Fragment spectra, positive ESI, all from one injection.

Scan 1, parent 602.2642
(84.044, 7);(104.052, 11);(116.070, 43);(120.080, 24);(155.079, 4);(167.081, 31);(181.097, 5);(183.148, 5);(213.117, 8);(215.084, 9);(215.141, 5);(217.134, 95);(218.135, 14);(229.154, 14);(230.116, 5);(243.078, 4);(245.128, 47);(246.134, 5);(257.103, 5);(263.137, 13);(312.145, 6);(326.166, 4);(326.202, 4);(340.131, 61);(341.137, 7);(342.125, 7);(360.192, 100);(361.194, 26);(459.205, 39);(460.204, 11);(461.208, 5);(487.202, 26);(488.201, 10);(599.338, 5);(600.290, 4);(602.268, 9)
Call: C29H40N5O7S+; most likely C29H39N5O7S as [M+H]+. No structure assigned. (p = 0.94). Retention time: 2.8 min.
Ranked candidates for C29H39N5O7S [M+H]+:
  CSCCC(NC(=O)C1CCC(=O)N1)C(=O)N1CCCC1C(=O)NC(Cc1ccccc1)C(=O)N1CCCC1C(=O)O (in silico) (22%)
  not listed (78%)

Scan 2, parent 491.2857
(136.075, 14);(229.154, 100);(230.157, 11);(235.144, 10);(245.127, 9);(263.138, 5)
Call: The ion is C25H39N4O6+. Likely class: Carboxylic acids and derivatives. (p = 0.99). Retention time: 2.5 min.

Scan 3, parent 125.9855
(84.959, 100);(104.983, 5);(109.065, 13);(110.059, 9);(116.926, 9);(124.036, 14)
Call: Unknown. Retention time: 5.4 min.

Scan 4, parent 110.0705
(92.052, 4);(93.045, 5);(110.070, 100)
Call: C5H8N3+; most likely C5H7N3 as [M+H]+. No structure assigned. (p = 0.94). Retention time: 10.0 min.
Ranked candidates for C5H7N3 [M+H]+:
  3,4-diaminopyridine, N=c1cc[nH]cc1N (15%)
  2,4-diaminopyridine, Nc1ccnc(N)c1 (6%)
  5-imino-4-methylpyrrol-2-amine, CC1=CC(N)=NC1=N (4%)
  not listed (75%)

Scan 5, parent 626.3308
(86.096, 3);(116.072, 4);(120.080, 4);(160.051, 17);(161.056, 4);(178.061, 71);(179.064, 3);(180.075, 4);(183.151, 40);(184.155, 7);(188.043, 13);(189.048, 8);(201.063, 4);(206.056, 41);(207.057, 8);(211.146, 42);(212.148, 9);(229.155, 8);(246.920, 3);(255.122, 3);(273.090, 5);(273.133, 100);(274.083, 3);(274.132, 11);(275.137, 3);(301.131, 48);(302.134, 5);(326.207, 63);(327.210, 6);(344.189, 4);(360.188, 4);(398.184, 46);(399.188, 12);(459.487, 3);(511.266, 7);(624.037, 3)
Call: C31H44N7O7+; most likely C31H43N7O7 as [M+H]+. No structure assigned. Likely class: Carboxylic acids and derivatives. (p = 0.95). Retention time: 3.1 min.

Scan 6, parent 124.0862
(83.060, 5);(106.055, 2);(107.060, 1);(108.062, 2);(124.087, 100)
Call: The ion is C6H10N3+. (p = 1.00). Retention time: 9.3 min.

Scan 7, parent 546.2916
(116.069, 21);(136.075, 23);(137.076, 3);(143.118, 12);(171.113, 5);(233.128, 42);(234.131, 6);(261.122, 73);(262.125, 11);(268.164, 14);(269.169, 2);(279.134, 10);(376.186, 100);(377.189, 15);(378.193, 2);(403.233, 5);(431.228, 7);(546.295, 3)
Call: C27H40N5O7+; most likely C27H39N5O7 as [M+H]+. No structure assigned. Likely class: Polypeptides. (p = 1.00). Retention time: 2.4 min.
Ranked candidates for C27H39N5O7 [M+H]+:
  CC(N)C(=O)NC(C(=O)N1CCCC1C(=O)NC(Cc1ccc(O)cc1)C(=O)N1CCCC1C(=O)O)C(C)C (9%)
  CCC(C)C(NC(=O)CN)C(=O)N1CCCC1C(=O)NC(Cc1ccc(O)cc1)C(=O)N1CCCC1C(=O)O (in silico) (3%)
  not listed (88%)

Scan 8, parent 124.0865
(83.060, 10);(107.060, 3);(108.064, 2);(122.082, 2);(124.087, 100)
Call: The ion is C6H10N3+. (p = 1.00). Retention time: 9.9 min.

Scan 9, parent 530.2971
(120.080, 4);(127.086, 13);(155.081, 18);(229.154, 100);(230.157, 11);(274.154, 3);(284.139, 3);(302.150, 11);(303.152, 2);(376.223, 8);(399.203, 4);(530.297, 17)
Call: C27H40N5O6+; most likely C27H39N5O6 as [M+H]+. No structure assigned. Likely class: Polypeptides. (p = 0.98). Retention time: 2.7 min.
Ranked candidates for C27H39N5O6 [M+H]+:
  CCC(C)C(NC(=O)C1CCCN1C(=O)C(Cc1ccccc1)NC(=O)C1CCCN1C(=O)CN)C(=O)O (49%)
  CC(C)CC(NC(=O)C1CCCN1C(=O)C(Cc1ccccc1)NC(=O)C1CCCN1C(=O)CN)C(=O)O (21%)
  not listed (30%)

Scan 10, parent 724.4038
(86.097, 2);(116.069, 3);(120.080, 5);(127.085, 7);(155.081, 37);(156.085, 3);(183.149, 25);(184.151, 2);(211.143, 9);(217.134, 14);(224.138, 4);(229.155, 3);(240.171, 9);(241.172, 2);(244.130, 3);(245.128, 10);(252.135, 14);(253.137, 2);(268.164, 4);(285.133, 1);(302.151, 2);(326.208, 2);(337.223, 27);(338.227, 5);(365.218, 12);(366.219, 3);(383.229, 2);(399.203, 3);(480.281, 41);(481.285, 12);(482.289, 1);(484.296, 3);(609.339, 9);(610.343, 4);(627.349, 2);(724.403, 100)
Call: C37H54N7O8+; most likely C37H53N7O8 as [M+H]+. No structure assigned. Likely class: Polypeptides. (p = 0.97). Retention time: 2.7 min.
Ranked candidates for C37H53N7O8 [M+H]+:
  CCC(C)C(NC(=O)C1CCCN1C(=O)CNC(=O)C1CCCN1C(=O)C(Cc1ccccc1)NC(=O)C1CCCN1)C(=O)N1CCCC1C(=O)O (in silico) (15%)
  CC(C)CC(NC(=O)C1CCCN1C(=O)CNC(=O)C1CCCN1C(=O)C(Cc1ccccc1)NC(=O)C1CCCN1)C(=O)N1CCCC1C(=O)O (in silico) (3%)
  not listed (82%)

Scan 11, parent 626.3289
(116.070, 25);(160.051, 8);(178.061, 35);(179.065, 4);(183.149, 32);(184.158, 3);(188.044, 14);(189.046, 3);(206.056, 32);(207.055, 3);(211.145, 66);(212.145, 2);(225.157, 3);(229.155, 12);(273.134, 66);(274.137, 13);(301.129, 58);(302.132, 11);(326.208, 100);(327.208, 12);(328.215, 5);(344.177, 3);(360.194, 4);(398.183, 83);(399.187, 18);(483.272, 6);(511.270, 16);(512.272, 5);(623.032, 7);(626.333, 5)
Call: C31H44N7O7+; most likely C31H43N7O7 as [M+H]+. No structure assigned. Likely class: Carboxylic acids and derivatives. (p = 0.96). Retention time: 3.1 min.

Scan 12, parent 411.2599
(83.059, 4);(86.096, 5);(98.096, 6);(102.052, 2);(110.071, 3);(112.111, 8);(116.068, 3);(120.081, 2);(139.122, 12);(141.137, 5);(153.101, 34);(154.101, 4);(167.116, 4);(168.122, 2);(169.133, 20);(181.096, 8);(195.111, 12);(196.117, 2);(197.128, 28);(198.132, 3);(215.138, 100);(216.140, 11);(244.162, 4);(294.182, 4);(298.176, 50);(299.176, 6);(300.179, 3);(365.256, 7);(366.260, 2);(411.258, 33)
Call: C20H35N4O5+; most likely C20H34N4O5 as [M+H]+. No structure assigned. (p = 0.93). Retention time: 2.4 min.

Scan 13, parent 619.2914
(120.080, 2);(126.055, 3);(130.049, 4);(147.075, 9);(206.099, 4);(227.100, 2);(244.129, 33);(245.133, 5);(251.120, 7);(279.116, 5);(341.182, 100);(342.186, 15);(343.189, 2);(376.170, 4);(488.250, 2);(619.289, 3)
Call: C29H43N6O7S+; most likely C29H42N6O7S as [M+H]+. No structure assigned. Likely class: Polypeptides. (p = 0.91). Retention time: 2.5 min.
Ranked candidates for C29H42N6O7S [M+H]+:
  CSCCC(N)C(=O)NC(Cc1ccccc1)C(=O)N1CCCC1C(=O)N1CCCC1C(=O)NC(CCC(N)=O)C(=O)O (in silico) (22%)
  not listed (78%)

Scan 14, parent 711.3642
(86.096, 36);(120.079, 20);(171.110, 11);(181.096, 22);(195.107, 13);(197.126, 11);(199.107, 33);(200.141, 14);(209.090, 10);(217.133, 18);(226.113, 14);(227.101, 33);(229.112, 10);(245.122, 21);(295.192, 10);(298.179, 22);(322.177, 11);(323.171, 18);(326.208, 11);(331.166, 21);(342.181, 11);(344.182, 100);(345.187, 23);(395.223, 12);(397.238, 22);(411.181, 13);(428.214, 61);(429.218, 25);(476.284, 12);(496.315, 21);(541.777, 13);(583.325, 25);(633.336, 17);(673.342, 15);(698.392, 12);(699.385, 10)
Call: No confident match or formula. Retention time: 2.9 min.

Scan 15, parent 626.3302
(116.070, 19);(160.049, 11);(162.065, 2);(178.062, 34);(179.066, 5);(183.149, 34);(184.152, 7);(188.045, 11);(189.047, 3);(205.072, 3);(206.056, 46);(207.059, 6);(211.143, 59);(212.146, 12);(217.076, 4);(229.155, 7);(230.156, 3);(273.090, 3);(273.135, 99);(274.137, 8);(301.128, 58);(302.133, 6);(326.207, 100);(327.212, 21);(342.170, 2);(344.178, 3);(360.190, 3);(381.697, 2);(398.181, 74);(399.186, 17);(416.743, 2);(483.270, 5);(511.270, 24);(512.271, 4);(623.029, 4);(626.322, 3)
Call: C31H44N7O7+; most likely C31H43N7O7 as [M+H]+. No structure assigned. Likely class: Carboxylic acids and derivatives. (p = 0.96). Retention time: 3.1 min.

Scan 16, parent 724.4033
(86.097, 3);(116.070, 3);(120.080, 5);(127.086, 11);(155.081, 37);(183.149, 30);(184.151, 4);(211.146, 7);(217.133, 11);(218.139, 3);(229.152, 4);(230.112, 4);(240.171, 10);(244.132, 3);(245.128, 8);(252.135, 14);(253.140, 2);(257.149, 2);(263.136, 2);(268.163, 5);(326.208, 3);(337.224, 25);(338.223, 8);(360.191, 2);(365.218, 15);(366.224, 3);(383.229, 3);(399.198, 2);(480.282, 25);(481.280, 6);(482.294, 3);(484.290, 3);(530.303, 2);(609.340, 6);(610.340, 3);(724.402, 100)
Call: C37H54N7O8+; most likely C37H53N7O8 as [M+H]+. No structure assigned. Likely class: Polypeptides. (p = 0.96). Retention time: 2.7 min.
Ranked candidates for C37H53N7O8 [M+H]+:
  CCC(C)C(NC(=O)C1CCCN1C(=O)CNC(=O)C1CCCN1C(=O)C(Cc1ccccc1)NC(=O)C1CCCN1)C(=O)N1CCCC1C(=O)O (in silico) (15%)
  CC(C)CC(NC(=O)C1CCCN1C(=O)CNC(=O)C1CCCN1C(=O)C(Cc1ccccc1)NC(=O)C1CCCN1)C(=O)N1CCCC1C(=O)O (in silico) (3%)
  not listed (82%)

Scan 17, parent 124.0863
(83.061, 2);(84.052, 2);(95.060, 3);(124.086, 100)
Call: The ion is C6H10N3+. (p = 0.92). Retention time: 9.3 min.

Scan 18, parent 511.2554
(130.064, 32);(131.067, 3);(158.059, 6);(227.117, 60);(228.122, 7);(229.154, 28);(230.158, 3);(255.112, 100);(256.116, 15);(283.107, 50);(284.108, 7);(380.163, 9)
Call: C27H35N4O6+; most likely C27H34N4O6 as [M+H]+. No structure assigned. (p = 0.96). Retention time: 3.0 min.

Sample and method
Species named by the depositors: Homo sapiens
MS platform: maXis
Run details: setting: anaerobic; medium: tryptic soy broth; strain: Prevotella amnii CRIS 21A-A; material: culture supernatant; extract: SPE, 100% methanol elution; method: C18 reverse phase, positive ESI, maXis Impact HD
Data set: HMP cultures full set
Accession: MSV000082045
